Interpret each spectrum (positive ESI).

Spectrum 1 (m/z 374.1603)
374.160,8 "C20H24NO6+ (precursor)"|356.150,14 "C20H22NO5+ (loss of H2O)"|285.077,10 "C16H13O5+ (loss of C4H11NO)"|
234.114,15|223.116,13|222.113,100 "C12H16NO3+"|
205.086,11 "C12H13O3+"|204.102,47 "C12H14NO2+"|177.091,30 "C11H13O2+"|
175.075,21 "C11H11O2+"|163.039,10 "C9H7O3+"|151.039,8 "C8H7O3+"|
150.092,64 "C9H12NO+"|123.044,42 "C7H7O2+"
What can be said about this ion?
C20H24NO6+; most likely C20H23NO6 as [M+H]+. No structure assigned. Class: Flavonoids. (p = 0.96). It comes off at 3.3 min.
Candidates for C20H23NO6 [M+H]+, with the chance of each: Oc1ccc(C2Oc3cc(O)c(C4CCCCN4)c(O)c3CC2O)cc1O (in silico), p=8%; Oc1ccc(C2Oc3c(c(O)cc(O)c3C3CCCCN3)CC2O)cc1O (in silico), p=4%; other, p=88%

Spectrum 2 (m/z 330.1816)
185.107,13 "C12H13N2+"|173.128,4 "C8H17N2O2+"|170.095,10|
169.085,4|168.081,18 "C12H10N+"|159.098,14|
158.097,100 "C11H12N+"|144.080,13 "C10H10N+"|143.074,13 "C10H9N+•"|
130.065,11 "C9H8N+"|127.086,18 "C6H11N2O+"|120.082,4|
102.091,7 "C5H12NO+"|99.091,4 "C5H11N2+"
What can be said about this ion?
C18H24N3O3+; most likely C18H23N3O3 as [M+H]+. No structure assigned. Class: Harmala alkaloids. (p = 0.98). It comes off at 3.3 min.
Candidates for C18H23N3O3 [M+H]+, with the chance of each: CC1NC(C(=O)NC(C(=O)O)C(C)C)Cc2c1[nH]c1ccccc21 (in silico), p=22%; other, p=78%

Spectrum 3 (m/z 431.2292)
303.087,14|284.177,13 "C17H22N3O+"|257.115,12|
213.102,9 "C13H13N2O+"|196.076,23 "C13H10NO+"|185.107,44 "C12H13N2+"|
168.081,18 "C12H10N+"|159.098,12|158.097,100 "C11H12N+"|
156.082,18 "C11H10N+"|151.039,22 "C8H7O3+"|130.063,12|
127.087,10 "C6H11N2O+"|120.066,10 "C4H10NO3+"
Best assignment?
C22H31N4O5+; most likely C22H30N4O5 as [M+H]+. No structure assigned. (p = 0.93). It comes off at 3.4 min.
Candidates for C22H30N4O5 [M+H]+, with the chance of each: CC1NC(C(=O)NC(C(=O)NC(C(=O)O)C(C)O)C(C)C)Cc2c1[nH]c1ccccc21 (in silico), p=22%; other, p=78%

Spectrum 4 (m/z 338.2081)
338.206,5 "C17H28N3O4+ (precursor)"|321.200,7|320.197,55 "C17H26N3O3+ (loss of H2O)"|
274.192,7 "C16H24N3O+ (loss of CH2O2 + H2O)"|179.118,9 "C10H15N2O+"|175.124,12 "C11H15N2+"|
163.124,5 "C10H15N2+"|162.112,15|161.108,100 "C10H13N2+"|
147.091,4|143.118,3|120.081,3|
107.060,5 "C6H7N2+"|86.096,4
Annotation?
C17H28N3O4+; most likely C17H27N3O4 as [M+H]+. No structure assigned. Class: Carboxylic acids and derivatives. (p = 0.82). It comes off at 3.4 min.

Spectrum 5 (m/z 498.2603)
498.262,11 "C27H36N3O6+ (precursor)"|495.276,5|323.219,8|
322.213,44 "C17H28N3O3+"|306.190,4|305.186,11 "C17H25N2O3+"|
304.204,4|251.140,6|235.114,6|
234.113,38 "C13H16NO3+"|178.058,12|177.055,100 "C10H9O3+"|
145.028,18 "C9H5O2+"|136.077,4
Which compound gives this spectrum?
C27H35N3O6, [M+H]+: Di-feruloyl-spermidine or an isomer (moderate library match). COc1cc(C=CC(=O)NCCCCNCCCNC(=O)C=Cc2ccc(O)c(OC)c2)ccc1O. Compound class: Phenols. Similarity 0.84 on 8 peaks. It comes off at 3.6 min.

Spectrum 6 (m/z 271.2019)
200.163,6|194.084,5|159.120,5|
158.118,100 "C8H16NO2+"|154.158,5|153.138,4 "C9H17N2+"|
134.996,4|130.123,7 "C7H16NO+"|123.088,5|
113.116,6|112.112,58 "C7H14N+"|102.055,14 "C4H8NO2+"|
93.058,4|86.096,14 "C5H12N+"
Best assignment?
C14H27N2O3+; most likely C14H26N2O3 as [M+H]+. No structure assigned. Class: Carboxylic acids and derivatives. (p = 0.95). It comes off at 3.7 min.
Candidates for C14H26N2O3 [M+H]+, with the chance of each: CC(C)CC(NC(C)C(=O)NC1CCCC1)C(=O)O, p=45%; CC(C)CC(NC(C)C(=O)N1CCCCC1)C(=O)O, p=19%; other, p=36%

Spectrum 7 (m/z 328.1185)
326.072,3|309.157,5|210.092,5 "C14H12NO+"|
188.072,4|180.102,6 "C10H14NO2+"|168.102,10|
163.039,4 "C9H7O3+"|151.083,3|148.048,8|
147.044,100 "C9H7O2+"|138.092,3|132.078,4|
119.050,18 "C8H7O+"
Identity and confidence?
Composition C18H18NO5+; not identified further. (p = 1.00). It comes off at 3.7 min.

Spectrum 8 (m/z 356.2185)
199.180,4 "C11H23N2O+"|198.132,9|197.128,100 "C10H17N2O2+"|
195.151,6|169.134,6 "C9H17N2O+"|151.038,4|
132.102,29 "C6H14NO2+"|129.066,37 "C5H9N2O2+"|87.100,5|
86.097,90 "C5H12N+"|84.045,32 "C4H6NO+"
Best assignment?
Composition C17H30N3O5+; not identified further. (p = 1.00). It comes off at 3.7 min.

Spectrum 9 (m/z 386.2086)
386.209,10 "C21H28N3O4+ (precursor)"|369.200,18|368.197,71 "C21H26N3O3+ (loss of H2O)"|
340.203,5 "C20H26N3O2+ (loss of CH2O2)"|209.107,7 "C14H13N2+"|193.135,16|
177.136,5|176.129,16|175.123,100 "C11H15N2+"|
147.092,6 "C9H11N2+"|146.060,4|120.079,6|
119.059,4|107.060,22 "C6H7N2+"
Identity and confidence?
C21H28N3O4+; most likely C21H27N3O4 as [M+H]+. No structure assigned. Class: Carboxylic acids and derivatives. (p = 0.92). It comes off at 3.8 min.

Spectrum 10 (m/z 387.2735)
368.196,9|209.108,7 "C14H13N2+"|206.135,11|
205.131,100 "C10H18N2NaO+"|197.128,4 "C10H17N2O2+"|196.132,4|
178.121,17 "C9H17NNaO+"|175.123,8 "C11H15N2+"|166.087,4|
120.081,13 "C8H10N+"|86.097,4
What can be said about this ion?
Composition C20H36N4NaO2+; not identified further. (p = 0.98). It comes off at 3.9 min.

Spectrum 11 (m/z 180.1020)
180.101,13 "C10H14NO2+ (precursor)"|162.092,53 "C10H12NO+ (loss of H2O)"|148.071,9|
147.068,100 "C9H9NO+•"|146.061,35 "C9H8NO+ (loss of CH6O)"|138.067,12 "C8H10O2+•"|
134.057,10|133.052,75 "C8H7NO+•"|124.075,7 "C7H10NO+ (loss of C3H4O)"|
119.072,15 "C8H9N+•"|118.065,11 "C8H8N+ (loss of C2H6O2)"|109.053,9|
104.050,8 "C7H6N+ (loss of C3H8O2)"|72.081,51 "C4H10N+"
Identity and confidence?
C10H14NO2+; most likely C10H13NO2 as [M+H]+. No structure assigned. (p = 0.90). It comes off at 3.9 min.

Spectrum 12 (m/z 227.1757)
227.175,15 "C12H23N2O2+ (precursor)"|199.181,12 "C11H23N2O+ (loss of CO)"|182.154,20 "C11H20NO+ (loss of CH3NO)"|
182.084,5|155.163,7|154.160,100 "C10H20N+ (loss of C2H3NO2)"|
126.091,4 "C7H12NO+"|114.091,37 "C6H12NO+"|113.034,10 "C4H5N2O2+"|
98.096,8|87.101,4|86.097,82 "C5H12N+"|
72.044,5 "C3H6NO+"|69.071,6 "C5H9+"
What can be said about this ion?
Composition C12H23N2O2+; not identified further. Class: Carboxylic acids and derivatives. (p = 1.00). It comes off at 3.9 min.

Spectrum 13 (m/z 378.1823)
211.107,14|183.087,8|175.085,12|
170.095,17|168.080,20 "C12H10N+"|166.086,8 "C9H12NO2+"|
159.100,21|158.097,100 "C11H12N+"|156.081,14 "C11H10N+"|
146.060,10 "C9H8NO+"|144.080,20 "C10H10N+"|141.103,13 "C7H13N2O+"|
120.081,38 "C8H10N+"|91.055,16 "C7H7+"
Annotation?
C22H24N3O3+; most likely C22H23N3O3 as [M+H]+. No structure assigned. Class: Carboxylic acids and derivatives. (p = 0.94). It comes off at 3.9 min.
Candidates for C22H23N3O3 [M+H]+, with the chance of each: CC1NC(C(=O)NC(Cc2ccccc2)C(=O)O)Cc2c1[nH]c1ccccc21 (in silico), p=18%; other, p=82%

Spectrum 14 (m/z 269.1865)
269.187,54 "C14H25N2O3+ (precursor)"|251.176,45 "C14H23N2O2+ (loss of H2O)"|233.165,100 "C14H21N2O+ (loss of 2 H2O)"|
221.167,19|213.124,83 "C10H17N2O3+ (loss of C4H8)"|205.169,59 "C13H21N2+ (loss of CH2O2 + H2O)"|
191.154,75 "C12H19N2+ (loss of C2H6O3)"|179.155,83 "C11H19N2+ (loss of C3H6O3)"|178.146,21 "C11H18N2+•"|
148.099,24 "C9H12N2+•"|135.091,29 "C8H11N2+"|123.090,33|
122.084,28 "C7H10N2+•"|121.076,17 "C7H9N2+"
Best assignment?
C14H25N2O3+; most likely C14H24N2O3 as [M+H]+. No structure assigned. Class: Diazines. (p = 0.99). It comes off at 4.0 min.

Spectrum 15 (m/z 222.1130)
195.088,13|194.117,24 "C11H16NO2+ (loss of CO)"|150.092,16 "C9H12NO+ (loss of C3H4O2)"|
148.112,79 "C10H14N+ (loss of C2H2O3)"|138.055,100 "C7H8NO2+ (loss of C5H8O)"|134.061,17 "C8H8NO+ (loss of C4H8O2)"|
133.089,28|132.082,16|110.060,80 "C6H8NO+"|
95.048,13|94.065,60 "C6H8N+"|93.057,14 "C6H7N+•"|
92.052,14|82.065,40 "C5H8N+"
Identity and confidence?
C12H16NO3+; most likely C12H15NO3 as [M+H]+. No structure assigned. (p = 0.94). It comes off at 4.0 min.

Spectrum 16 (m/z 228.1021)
228.102,24 "C14H14NO2+ (precursor)"|183.098,10|182.097,100 "C13H12N+ (loss of CH2O2)"|
181.087,11|180.081,42 "C13H10N+ (loss of CH4O2)"|168.079,9|
167.073,25 "C12H9N+•"|165.070,38 "C13H9+ (loss of CH5NO2)"|155.084,5|
141.070,4|124.041,4|122.085,8|
115.054,11 "C9H7+"|107.046,4
What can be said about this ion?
Composition C14H14NO2+; not identified further. (p = 1.00). It comes off at 4.1 min.

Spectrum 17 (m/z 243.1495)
243.150,42 "C15H19N2O+ (precursor)"|196.133,9|154.086,4|
149.106,3|140.069,3|138.056,3|
137.105,13|136.099,100 "C8H12N2+•"|135.091,12 "C8H11N2+"|
121.073,3|112.078,3|107.049,11 "C7H7O+"
What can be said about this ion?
C15H19N2O+; most likely C15H18N2O as [M+H]+. No structure assigned. (p = 0.98). It comes off at 4.1 min.

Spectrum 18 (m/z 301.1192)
287.103,32 "C15H15N2O4+ (loss of CH2)"|269.094,9|260.110,6|
259.108,11 "C14H15N2O3+ (loss of C2H2O)"|257.107,6|241.098,17 "C14H13N2O2+ (loss of C2H4O2)"|
210.093,5|196.092,15|195.092,100 "C13H11N2+"|
182.098,7 "C13H12N+"|168.081,7 "C12H10N+"|167.072,6|
150.042,11 "C7H6N2O2+•"|121.064,8 "C8H9O+"
Annotation?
C16H17N2O4+; most likely C16H16N2O4 as [M+H]+. No structure assigned. Class: Carboxylic acids and derivatives. (p = 0.97). It comes off at 4.2 min.
Candidates for C16H16N2O4 [M+H]+, with the chance of each: COC(=O)c1ccc(NC(Cc2ccccc2)C(=O)O)cn1 (in silico), p=22%; other, p=78%

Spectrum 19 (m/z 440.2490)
335.139,4|271.080,4|205.072,6|
187.060,5 "C8H11O5+"|163.061,13|146.054,6|
145.049,55 "C6H9O4+"|128.043,7|127.039,100 "C6H7O3+"|
109.027,8|103.039,47 "C4H7O3+"|99.043,15 "C5H7O2+"|
97.028,5 "C5H5O2+"|85.029,17 "C4H5O2+"
Best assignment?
C19H38NO10+; most likely C19H34O10 as [M+NH4]+. No structure assigned. Class: Saccharolipids. (p = 0.98). It comes off at 4.3 min.

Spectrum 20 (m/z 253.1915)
253.189,43 "C14H25N2O2+ (precursor)"|235.180,71 "C14H23N2O+ (loss of H2O)"|217.168,39|
197.129,100 "C10H17N2O2+ (loss of C4H8)"|191.155,19 "C12H19N2+ (loss of C2H6O2)"|179.154,48 "C11H19N2+ (loss of C3H6O2)"|
179.118,27 "C10H15N2O+ (loss of C4H10O)"|178.147,30 "C11H18N2+•"|161.106,22|
160.099,22|159.093,19|123.091,22 "C7H11N2+"|
122.084,37 "C7H10N2+•"|98.976,22
Best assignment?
C14H25N2O2+; most likely C14H24N2O2 as [M+H]+. No structure assigned. (p = 0.95). It comes off at 4.3 min.

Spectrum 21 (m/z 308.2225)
308.223,100 "C18H30NO3+ (precursor)"|291.215,12|290.212,64 "C18H28NO2+ (loss of H2O)"|
263.219,2|262.217,11 "C17H28NO+ (loss of CH2O2)"|192.138,4 "C12H18NO+"|
179.131,12 "C11H17NO+•"|136.076,6 "C8H10NO+"|123.067,3|
122.060,5 "C7H8NO+"
Best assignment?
C18H30NO3+; most likely C18H29NO3 as [M+H]+. No structure assigned. Class: Pyridines and derivatives. (p = 1.00). It comes off at 4.3 min.

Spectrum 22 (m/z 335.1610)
166.087,19 "C9H12NO2+"|149.059,5 "C9H9O2+"|142.124,5|
142.086,17 "C7H12NO2+"|131.050,5 "C9H7O+"|121.083,7|
120.081,100 "C8H10N+"|107.051,3|72.081,8 "C4H10N+"
Best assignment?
C17H23N2O5+; most likely C17H22N2O5 as [M+H]+. No structure assigned. Class: Carboxylic acids and derivatives. (p = 0.98). It comes off at 4.3 min.
Candidates for C17H22N2O5 [M+H]+, with the chance of each: CC(=O)C(=O)NC(C(=O)NC(Cc1ccccc1)C(=O)O)C(C)C (in silico), p=20%; other, p=80%

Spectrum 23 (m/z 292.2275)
292.227,100 "C18H30NO2+ (precursor)"|275.221,11|274.217,56 "C18H28NO+ (loss of H2O)"|
247.226,2|246.222,12 "C17H28N+ (loss of CH2O2)"|190.159,2|
176.143,3 "C12H18N+"|163.137,8 "C11H17N+•"|121.087,3|
120.080,8 "C8H10N+"|107.074,2
What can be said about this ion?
C18H30NO2+; most likely C18H29NO2 as [M+H]+. No structure assigned. (p = 0.99). It comes off at 4.4 min.

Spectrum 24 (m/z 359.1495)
303.087,25 "C16H15O6+ (loss of C4H8)"|207.102,32 "C12H15O3+"|207.064,27|
181.050,12 "C9H9O4+"|179.070,7 "C10H11O3+"|165.055,28 "C9H9O3+"|
163.040,8 "C9H7O3+"|161.060,7 "C10H9O2+"|151.039,100 "C8H7O3+"|
147.044,42 "C9H7O2+"|139.039,26 "C7H7O3+"|137.060,8 "C8H9O2+"|
123.044,77 "C7H7O2+"|119.048,7
What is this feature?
C20H23O6+; most likely C20H22O6 as [M+H]+. No structure assigned. (p = 0.94). It comes off at 4.4 min.
Candidates for C20H22O6 [M+H]+, with the chance of each: 8-Prenylcatechin, CC(C)=CCc1c(O)cc(O)c2c1OC(c1ccc(O)c(O)c1)C(O)C2, p=8%; 6-Prenylcatechin, CC(C)=CCc1c(O)cc2c(c1O)CC(O)C(c1ccc(O)c(O)c1)O2, p=4%; other, p=88%

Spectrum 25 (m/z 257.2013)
257.201,100 "C17H25N2+ (precursor)"|242.128,2|174.127,3|
153.139,12 "C9H17N2+"|124.099,3|110.085,8|
109.076,2|106.073,8|105.069,71 "C8H9+"|
105.044,3 "C6H5N2+"|103.055,5 "C8H7+"|95.051,2|
79.054,4 "C6H7+"
Best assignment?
Composition C17H25N2+; not identified further. (p = 0.99). It comes off at 4.4 min.

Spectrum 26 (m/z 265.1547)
265.155,100 "C14H21N2O3+ (precursor)"|248.149,9|247.145,82 "C14H19N2O2+ (loss of H2O)"|
219.150,42 "C13H19N2O+ (loss of CH2O2)"|217.171,28|201.138,45 "C13H17N2+ (loss of CH2O2 + H2O)"|
177.101,9|159.092,20 "C10H11N2+"|151.087,10 "C8H11N2O+"|
150.079,7|135.068,8|133.076,26 "C8H9N2+"|
132.068,45 "C8H8N2+•"|117.058,8
Annotation?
C14H21N2O3+; most likely C14H20N2O3 as [M+H]+. No structure assigned. Class: Carboxylic acids and derivatives. (p = 0.94). It comes off at 4.4 min.

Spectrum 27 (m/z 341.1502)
212.105,5|211.094,14|210.091,100 "C14H12NO+"|
183.102,10|182.097,62 "C13H12N+"|181.089,7|
180.085,5|170.096,8 "C12H12N+"|167.075,10|
165.069,16 "C13H9+"|137.061,6|115.055,16 "C9H7+"|
114.057,7|98.060,42 "C5H8NO+"
Best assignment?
C19H21N2O4+; most likely C19H20N2O4 as [M+H]+. No structure assigned. (p = 0.79). It comes off at 4.5 min.

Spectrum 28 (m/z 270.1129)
242.118,8 "C15H16NO2+ (loss of CO)"|210.092,25 "C14H12NO+ (loss of C2H4O2)"|183.100,12|
182.097,100 "C13H12N+ (loss of C3H4O3)"|181.087,8 "C10H13O3+ (loss of C6H3N)"|180.080,22 "C13H10N+ (loss of C3H6O3)"|
167.073,13 "C12H9N+•"|165.070,25 "C13H9+"|115.054,6 "C9H7+"
Which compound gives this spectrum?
C16H16NO3+; most likely C16H15NO3 as [M+H]+. No structure assigned. (p = 0.95). It comes off at 4.6 min.

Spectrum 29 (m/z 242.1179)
242.121,6|183.098,11|182.096,100 "C13H12N+ (loss of C2H4O2)"|
181.085,11|180.081,41 "C13H10N+ (loss of C2H6O2)"|172.075,6|
168.081,4 "C12H10N+ (loss of C3H6O2)"|167.073,15 "C12H9N+•"|165.071,33 "C13H9+ (loss of C2H7NO2)"|
155.089,5|115.053,5
Annotation?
Composition C15H16NO2+; not identified further. (p = 1.00). It comes off at 4.6 min.

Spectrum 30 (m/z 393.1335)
242.089,15|241.086,100 "C15H13O3+"|207.064,6|
171.081,15 "C12H11O+"|171.045,18 "C11H7O2+"|165.055,9 "C9H9O3+"|
163.039,7 "C9H7O3+"|161.060,10 "C10H9O2+"|147.044,47 "C9H7O2+"|
145.065,10 "C10H9O+"|123.044,58 "C7H7O2+"|119.049,8 "C8H7O+"|
115.052,4|91.054,7 "C7H7+"
What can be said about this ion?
C23H21O6+; most likely C23H20O6 as [M+H]+. No structure assigned. (p = 0.98). It comes off at 4.6 min.
Candidates for C23H20O6 [M+H]+, with the chance of each: Oc1ccc(C2Oc3c(C=Cc4ccccc4)c(O)cc(O)c3CC2O)cc1O (in silico), p=17%; other, p=83%

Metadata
Source given for the study: food metagenome
Instrument: maXis
Preparation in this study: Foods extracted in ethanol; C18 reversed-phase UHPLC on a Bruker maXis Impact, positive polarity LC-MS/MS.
Dose: 1x dilution
Extract: ethanol
Method: C18 RP-UHPLC, positive mode, maXis Impact
Material: food
Title: FOOD Project - Plate 1
